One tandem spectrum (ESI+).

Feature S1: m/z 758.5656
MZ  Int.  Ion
60.082  4
86.097  19  C5H12N+
95.086  3
125.000  10  C2H6O4P+
161.133  3
184.074  100  C5H15NO4P+
299.062  3
369.352  11  C27H45+
370.355  7
758.570  9  precursor
Assignment: PC 34:2, C42H80NO8P, [M+H]+; phosphatidylcholine by its class-specific fragments. Retention time: 962 s.

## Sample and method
Organism or sample type: Homo sapiens
Acquired on: Q-Exactive
Preparation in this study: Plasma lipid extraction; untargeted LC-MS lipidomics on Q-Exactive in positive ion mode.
Method: positive mode LC-MS, Q-Exactive
Material: plasma
Clinical group: early-stage lung cancer
Dataset: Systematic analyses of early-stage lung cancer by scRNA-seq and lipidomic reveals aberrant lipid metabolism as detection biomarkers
